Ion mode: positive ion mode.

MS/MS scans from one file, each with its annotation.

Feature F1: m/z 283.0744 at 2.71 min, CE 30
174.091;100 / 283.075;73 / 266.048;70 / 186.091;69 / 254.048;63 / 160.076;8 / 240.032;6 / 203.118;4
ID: The ion is C12H15N2O4S+. Confidence 1.00.
Assigned peaks: m/z 160.076 C10H10NO+ | m/z 174.091 C11H12NO+ | m/z 186.091 C12H12NO+ (loss of H3NO3S) | m/z 203.118 C12H15N2O+ (loss of SO3) | m/z 240.032 C10H10NO4S+ (loss of C2H5N) | m/z 254.048 C11H12NO4S+ (loss of CH3N) | m/z 266.048 C12H12NO4S+ (loss of NH3) | m/z 283.075 precursor

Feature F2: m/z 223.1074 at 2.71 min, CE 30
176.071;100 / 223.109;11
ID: The ion is C11H15N2O3+. Confidence 0.99.
Assigned peaks: m/z 176.071 C10H10NO2+ (loss of CH5NO) | m/z 223.109 precursor

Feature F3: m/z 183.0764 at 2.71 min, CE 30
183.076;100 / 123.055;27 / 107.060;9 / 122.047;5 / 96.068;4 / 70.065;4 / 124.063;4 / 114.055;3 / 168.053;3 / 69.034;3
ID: C8H11N2O3+; most likely C8H10N2O3 as [M+H]+. No structure assigned. Confidence 0.80.
Assigned peaks: m/z 69.034 C4H5O+ | m/z 70.065 C4H8N+ | m/z 107.060 C6H7N2+ (loss of C2H4O3) | m/z 114.055 C5H8NO2+ (loss of C3H3NO) | m/z 122.047 C6H6N2O+• | m/z 123.055 C6H7N2O+ (loss of C2H4O2) | m/z 124.063 C6H8N2O+• | m/z 168.053 C7H8N2O3+• | m/z 183.076 precursor

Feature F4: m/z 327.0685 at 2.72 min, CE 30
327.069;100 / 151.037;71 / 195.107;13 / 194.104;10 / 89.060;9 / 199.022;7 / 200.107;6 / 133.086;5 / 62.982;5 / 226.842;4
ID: C12H16NaO9+; most likely C12H16O9 as [M+Na]+. No structure assigned. Confidence 0.94.
Assigned peaks: m/z 89.060 C4H9O2+ | m/z 133.086 C6H13O3+ | m/z 151.037 C6H8NaO3+ | m/z 199.022 C6H8NaO6+ | m/z 327.069 precursor

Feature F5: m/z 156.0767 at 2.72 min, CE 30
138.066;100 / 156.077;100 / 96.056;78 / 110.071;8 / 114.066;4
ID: C6H10N3O2+; most likely C6H9N3O2 as [M+H]+. No structure assigned. Confidence 0.95.
Assigned peaks: m/z 96.056 C4H6N3+ (loss of C2H4O2) | m/z 110.071 C5H8N3+ (loss of CH2O2) | m/z 114.066 C4H8N3O+ (loss of C2H2O) | m/z 138.066 C6H8N3O+ (loss of H2O) | m/z 156.077 precursor

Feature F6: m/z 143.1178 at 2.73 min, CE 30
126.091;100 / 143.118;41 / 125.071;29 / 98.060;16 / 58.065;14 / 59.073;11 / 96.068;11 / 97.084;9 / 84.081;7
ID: The ion is C7H15N2O+. Confidence 1.00.
Assigned peaks: m/z 58.065 C3H8N+ (loss of C4H7NO) | m/z 84.081 C5H10N+ (loss of C2H5NO) | m/z 98.060 C5H8NO+ (loss of C2H7N) | m/z 126.091 C7H12NO+ (loss of NH3) | m/z 143.118 precursor

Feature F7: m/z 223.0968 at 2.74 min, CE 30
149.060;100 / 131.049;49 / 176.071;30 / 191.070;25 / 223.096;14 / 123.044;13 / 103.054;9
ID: The ion is C12H15O4+. Confidence 0.90.
Assigned peaks: m/z 103.054 C8H7+ | m/z 123.044 C7H7O2+ | m/z 131.049 C9H7O+ (loss of C3H8O3) | m/z 149.060 C9H9O2+ (loss of C3H6O2) | m/z 191.070 C11H11O3+ (loss of CH4O) | m/z 223.096 precursor

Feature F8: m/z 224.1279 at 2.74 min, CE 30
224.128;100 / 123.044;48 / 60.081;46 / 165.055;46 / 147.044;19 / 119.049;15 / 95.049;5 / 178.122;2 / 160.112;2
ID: The ion is C12H18NO3+. Class: Carboxylic acids and derivatives. Confidence 1.00.
Assigned peaks: m/z 60.081 C3H10N+ | m/z 95.049 C6H7O+ | m/z 119.049 C8H7O+ | m/z 123.044 C7H7O2+ | m/z 147.044 C9H7O2+ (loss of C3H11NO) | m/z 160.112 C11H14N+ (loss of CH2O2 + H2O) | m/z 165.055 C9H9O3+ (loss of C3H9N) | m/z 178.122 C11H16NO+ (loss of CH2O2) | m/z 224.128 precursor

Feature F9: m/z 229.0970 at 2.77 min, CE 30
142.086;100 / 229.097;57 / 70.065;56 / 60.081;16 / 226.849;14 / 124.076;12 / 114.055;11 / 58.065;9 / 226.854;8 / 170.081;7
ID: Formula only (level 4): ion C13H13N2O2+; adduct uncertain.
Assigned peaks: m/z 58.065 C3H8N+ | m/z 70.065 C4H8N+ | m/z 114.055 C5H8NO2+ | m/z 124.076 C7H10NO+ | m/z 229.097 precursor

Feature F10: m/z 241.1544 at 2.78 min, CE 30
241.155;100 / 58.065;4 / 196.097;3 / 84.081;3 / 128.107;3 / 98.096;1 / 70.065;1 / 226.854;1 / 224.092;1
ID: The ion is C12H21N2O3+. Confidence 1.00.
Ranked candidates: N,N-dimethyl-prolyl-proline, C[N+]1(C)CCCC1C(=O)N1CCCC1C(=O)O as [M]+ (30%) | CN(C)CCC=CC(=O)N1CCCC1C(=O)O as [M+H]+ (in silico) (3%) | something else (67%)
Assigned peaks: m/z 58.065 C3H8N+ | m/z 70.065 C4H8N+ | m/z 84.081 C5H10N+ | m/z 98.096 C6H12N+ | m/z 128.107 C7H14NO+ | m/z 196.097 C10H14NO3+ (loss of C2H7N) | m/z 241.155 precursor

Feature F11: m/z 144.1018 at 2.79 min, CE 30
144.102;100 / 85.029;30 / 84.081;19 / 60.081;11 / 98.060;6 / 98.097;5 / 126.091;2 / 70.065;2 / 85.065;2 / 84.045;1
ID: The ion is C7H14NO2+. Confidence 1.00.
Assigned peaks: m/z 60.081 C3H10N+ (loss of C4H4O2) | m/z 70.065 C4H8N+ (loss of C3H6O2) | m/z 84.045 C4H6NO+ (loss of C3H8O) | m/z 84.081 C5H10N+ (loss of C2H4O2) | m/z 85.029 C4H5O2+ (loss of C3H9N) | m/z 85.065 C5H9O+ (loss of C2H5NO) | m/z 98.060 C5H8NO+ (loss of C2H6O) | m/z 98.097 C6H12N+ (loss of CH2O2) | m/z 126.091 C7H12NO+ (loss of H2O) | m/z 144.102 precursor

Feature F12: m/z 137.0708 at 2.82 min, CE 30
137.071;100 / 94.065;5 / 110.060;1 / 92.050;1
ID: The ion is C7H9N2O+. Confidence 1.00.
Assigned peaks: m/z 92.050 C6H6N+ (loss of CH3NO) | m/z 94.065 C6H8N+ (loss of HNCO) | m/z 110.060 C6H8NO+ (loss of HCN) | m/z 137.071 precursor

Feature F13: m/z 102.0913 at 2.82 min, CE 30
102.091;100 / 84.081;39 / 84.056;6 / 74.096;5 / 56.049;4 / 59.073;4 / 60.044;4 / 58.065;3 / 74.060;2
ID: The ion is C5H12NO+. Possibly formed in the source. Confidence 1.00.
Assigned peaks: m/z 56.049 C3H6N+ (loss of C2H6O) | m/z 58.065 C3H8N+ (loss of C2H4O) | m/z 60.044 C2H6NO+ (loss of C3H6) | m/z 74.060 C3H8NO+ (loss of C2H4) | m/z 74.096 C4H12N+ (loss of CO) | m/z 84.081 C5H10N+ (loss of H2O) | m/z 102.091 precursor

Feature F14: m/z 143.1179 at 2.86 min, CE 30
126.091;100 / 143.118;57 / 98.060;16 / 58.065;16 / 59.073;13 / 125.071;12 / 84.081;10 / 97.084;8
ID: The ion is C7H15N2O+. Confidence 1.00.
Assigned peaks: m/z 58.065 C3H8N+ (loss of C4H7NO) | m/z 84.081 C5H10N+ (loss of C2H5NO) | m/z 98.060 C5H8NO+ (loss of C2H7N) | m/z 126.091 C7H12NO+ (loss of NH3) | m/z 143.118 precursor

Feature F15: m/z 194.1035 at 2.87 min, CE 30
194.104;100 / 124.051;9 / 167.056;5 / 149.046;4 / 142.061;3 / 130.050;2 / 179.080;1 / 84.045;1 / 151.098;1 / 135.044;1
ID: C8H12N5O+; most likely C8H11N5O as [M+H]+. No structure assigned. Confidence 0.96.
Ranked candidates for C8H11N5O [M+H]+: 2-(dimethylamino)-3-methyl-7H-purin-6-one, CN(C)c1nc(=O)c2[nH]cnc2n1C (24%) | CN(C)c1nc(O)c2c(ncn2C)n1 (14%) | 2-(dimethylamino)-9-methyl-1H-purin-6-one, CN(C)c1nc2c(ncn2C)c(=O)[nH]1 (10%) | something else (52%)
Assigned peaks: m/z 84.045 C4H6NO+ | m/z 124.051 C5H6N3O+ (loss of C3H6N2) | m/z 149.046 C6H5N4O+ (loss of C2H7N) | m/z 151.098 C7H11N4+ (loss of HNCO) | m/z 179.080 C7H9N5O+• | m/z 194.104 precursor

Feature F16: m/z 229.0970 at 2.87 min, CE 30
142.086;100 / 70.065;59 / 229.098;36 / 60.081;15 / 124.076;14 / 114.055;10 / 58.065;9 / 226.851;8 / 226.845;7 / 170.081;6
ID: Formula only (level 4): ion C13H13N2O2+; adduct uncertain.
Assigned peaks: m/z 58.065 C3H8N+ | m/z 70.065 C4H8N+ | m/z 114.055 C5H8NO2+ | m/z 124.076 C7H10NO+ | m/z 229.098 precursor

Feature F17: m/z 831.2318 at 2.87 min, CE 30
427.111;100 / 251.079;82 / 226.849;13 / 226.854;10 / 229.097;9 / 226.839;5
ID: Unassigned.

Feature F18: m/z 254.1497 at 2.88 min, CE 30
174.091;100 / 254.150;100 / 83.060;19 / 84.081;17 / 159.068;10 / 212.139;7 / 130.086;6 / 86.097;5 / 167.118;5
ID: C12H20N3O3+; most likely C12H19N3O3 as [M+H]+. No structure assigned. Class: Carboxylic acids and derivatives. Confidence 0.93.
Assigned peaks: m/z 83.060 C4H7N2+ | m/z 84.081 C5H10N+ | m/z 86.097 C5H12N+ | m/z 130.086 C6H12NO2+ | m/z 159.068 C10H9NO+• | m/z 167.118 C9H15N2O+ (loss of C3H5NO2) | m/z 174.091 C11H12NO+ (loss of CH8N2O2) | m/z 212.139 C10H18N3O2+ (loss of C2H2O) | m/z 254.150 precursor

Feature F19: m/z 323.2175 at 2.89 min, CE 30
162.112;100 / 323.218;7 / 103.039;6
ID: The ion is C14H31N2O6+. Confidence 1.00.
Assigned peaks: m/z 103.039 C4H7O3+ | m/z 162.112 C7H16NO3+ | m/z 323.218 precursor

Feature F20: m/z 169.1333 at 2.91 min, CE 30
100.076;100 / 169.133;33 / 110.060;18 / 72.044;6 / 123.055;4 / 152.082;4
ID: The ion is C9H17N2O+. Confidence 0.99.
Assigned peaks: m/z 72.044 C3H6NO+ (loss of C6H11N) | m/z 100.076 C5H10NO+ (loss of C4H7N) | m/z 110.060 C6H8NO+ (loss of C3H9N) | m/z 169.133 precursor

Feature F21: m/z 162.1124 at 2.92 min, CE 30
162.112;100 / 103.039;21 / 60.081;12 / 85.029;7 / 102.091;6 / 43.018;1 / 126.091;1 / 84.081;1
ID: The ion is C7H16NO3+. Confidence 1.00.
Assigned peaks: m/z 43.018 C2H3O+ | m/z 60.081 C3H10N+ | m/z 84.081 C5H10N+ (loss of C2H6O3) | m/z 85.029 C4H5O2+ (loss of C3H11NO) | m/z 102.091 C5H12NO+ (loss of C2H4O2) | m/z 103.039 C4H7O3+ (loss of C3H9N) | m/z 126.091 C7H12NO+ (loss of 2 H2O) | m/z 162.112 precursor

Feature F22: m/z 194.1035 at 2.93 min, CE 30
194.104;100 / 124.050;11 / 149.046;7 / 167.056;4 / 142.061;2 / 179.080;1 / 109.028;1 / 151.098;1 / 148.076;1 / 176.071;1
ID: C8H12N5O+; most likely C8H11N5O as [M+H]+. No structure assigned. Confidence 0.98.
Ranked candidates for C8H11N5O [M+H]+: 2-(dimethylamino)-3-methyl-7H-purin-6-one, CN(C)c1nc(=O)c2[nH]cnc2n1C (24%) | CN(C)c1nc(O)c2c(ncn2C)n1 (14%) | 2-(dimethylamino)-9-methyl-1H-purin-6-one, CN(C)c1nc2c(ncn2C)c(=O)[nH]1 (10%) | something else (52%)
Assigned peaks: m/z 124.050 C5H6N3O+ (loss of C3H6N2) | m/z 149.046 C6H5N4O+ (loss of C2H7N) | m/z 151.098 C7H11N4+ (loss of HNCO) | m/z 194.104 precursor

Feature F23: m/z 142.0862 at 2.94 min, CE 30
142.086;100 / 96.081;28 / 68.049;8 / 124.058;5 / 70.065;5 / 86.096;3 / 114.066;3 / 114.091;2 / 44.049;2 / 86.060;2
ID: The ion is C7H12NO2+. Class: Carboxylic acids and derivatives. Possibly formed in the source. Confidence 1.00.
Assigned peaks: m/z 44.049 C2H6N+ (loss of C5H6O2) | m/z 68.049 C4H6N+ (loss of C3H6O2) | m/z 70.065 C4H8N+ (loss of C3H4O2) | m/z 86.060 C4H8NO+ (loss of C3H4O) | m/z 86.096 C5H12N+ (loss of C2O2) | m/z 96.081 C6H10N+ (loss of CH2O2) | m/z 114.091 C6H12NO+ (loss of CO) | m/z 142.086 precursor

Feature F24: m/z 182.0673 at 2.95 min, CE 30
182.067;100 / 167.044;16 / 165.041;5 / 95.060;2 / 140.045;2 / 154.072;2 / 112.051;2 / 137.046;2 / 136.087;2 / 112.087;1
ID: C6H8N5O2+; most likely C6H7N5O2 as [M+H]+. No structure assigned. Class: Imidazopyrimidines. Confidence 0.93.
Assigned peaks: m/z 95.060 C5H7N2+ (loss of CHN3O2) | m/z 112.051 C4H6N3O+ (loss of C2H2N2O) | m/z 137.046 C5H5N4O+ (loss of CH3NO) | m/z 140.045 C5H6N3O2+ (loss of CH2N2) | m/z 154.072 C5H8N5O+ (loss of CO) | m/z 165.041 C6H5N4O2+ (loss of NH3) | m/z 167.044 C5H5N5O2+• | m/z 182.067 precursor

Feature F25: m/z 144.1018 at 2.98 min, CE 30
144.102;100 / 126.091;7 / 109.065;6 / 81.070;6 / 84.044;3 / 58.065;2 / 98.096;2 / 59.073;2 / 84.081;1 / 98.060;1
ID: The ion is C7H14NO2+. Confidence 1.00.
Assigned peaks: m/z 58.065 C3H8N+ (loss of C4H6O2) | m/z 81.070 C6H9+ (loss of CH5NO2) | m/z 84.044 C4H6NO+ (loss of C3H8O) | m/z 84.081 C5H10N+ (loss of C2H4O2) | m/z 98.060 C5H8NO+ (loss of C2H6O) | m/z 98.096 C6H12N+ (loss of CH2O2) | m/z 109.065 C7H9O+ (loss of H2O + NH3) | m/z 126.091 C7H12NO+ (loss of H2O) | m/z 144.102 precursor

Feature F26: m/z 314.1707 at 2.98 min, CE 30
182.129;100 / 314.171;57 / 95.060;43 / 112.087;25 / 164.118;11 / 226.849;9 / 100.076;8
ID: C14H24N3O5+; most likely C14H23N3O5 as [M+H]+. No structure assigned. Confidence 0.95.
Assigned peaks: m/z 95.060 C5H7N2+ | m/z 100.076 C5H10NO+ | m/z 112.087 C5H10N3+ | m/z 164.118 C9H14N3+ | m/z 182.129 C9H16N3O+ | m/z 314.171 precursor

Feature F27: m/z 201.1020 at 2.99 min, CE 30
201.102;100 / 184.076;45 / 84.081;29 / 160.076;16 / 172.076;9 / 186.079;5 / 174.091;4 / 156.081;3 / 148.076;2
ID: Level 4: C12H12N2O | [M+H]+.
Assigned peaks: m/z 148.076 C9H10NO+ (loss of C3H3N) | m/z 156.081 C11H10N+ (loss of CH3NO) | m/z 160.076 C10H10NO+ (loss of C2H3N) | m/z 172.076 C11H10NO+ (loss of CH3N) | m/z 174.091 C11H12NO+ (loss of HCN) | m/z 184.076 C12H10NO+ (loss of NH3) | m/z 201.102 precursor

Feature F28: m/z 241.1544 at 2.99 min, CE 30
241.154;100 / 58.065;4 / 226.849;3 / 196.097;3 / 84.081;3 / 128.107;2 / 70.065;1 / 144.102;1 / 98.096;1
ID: The ion is C12H21N2O3+. Class: Carboxylic acids and derivatives. Confidence 1.00.
Ranked candidates: N,N-dimethyl-prolyl-proline, C[N+]1(C)CCCC1C(=O)N1CCCC1C(=O)O as [M]+ (30%) | CN(C)CCC=CC(=O)N1CCCC1C(=O)O as [M+H]+ (in silico) (3%) | something else (67%)
Assigned peaks: m/z 58.065 C3H8N+ | m/z 70.065 C4H8N+ | m/z 84.081 C5H10N+ | m/z 98.096 C6H12N+ | m/z 128.107 C7H14NO+ | m/z 144.102 C7H14NO2+ (loss of C5H7NO) | m/z 196.097 C10H14NO3+ (loss of C2H7N) | m/z 241.154 precursor

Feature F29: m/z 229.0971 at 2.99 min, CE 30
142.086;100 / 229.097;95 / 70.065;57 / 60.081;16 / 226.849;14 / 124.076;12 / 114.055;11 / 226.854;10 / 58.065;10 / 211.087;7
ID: Precursor ion composition C13H13N2O2+; no structure assigned.
Assigned peaks: m/z 58.065 C3H8N+ | m/z 70.065 C4H8N+ | m/z 114.055 C5H8NO2+ | m/z 124.076 C7H10NO+ | m/z 211.087 C13H11N2O+ (loss of H2O) | m/z 229.097 precursor

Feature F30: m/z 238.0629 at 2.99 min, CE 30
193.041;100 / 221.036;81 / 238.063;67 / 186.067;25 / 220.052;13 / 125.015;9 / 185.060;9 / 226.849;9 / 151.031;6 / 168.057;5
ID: C12H13ClNO2+; most likely C12H12ClNO2 as [M+H]+. No structure assigned. Confidence 0.74.
Ranked candidates for C12H12ClNO2 [M+H]+: 4-amino-4-(2-chlorophenyl)cyclohexane-1,3-dione, NC1(c2ccccc2Cl)CCC(=O)CC1=O (26%) | 3-amino-3-(2-chlorophenyl)cyclohexane-1,2-dione, NC1(c2ccccc2Cl)CCCC(=O)C1=O (in silico) (5%) | something else (69%)
Assigned peaks: m/z 125.015 C7H6Cl+ | m/z 151.031 C9H8Cl+ (loss of C3H5NO2) | m/z 168.057 C9H11ClN+ (loss of C3H2O2) | m/z 193.041 C11H10ClO+ (loss of CH3NO) | m/z 220.052 C12H11ClNO+ (loss of H2O) | m/z 221.036 C12H10ClO2+ (loss of NH3) | m/z 238.063 precursor
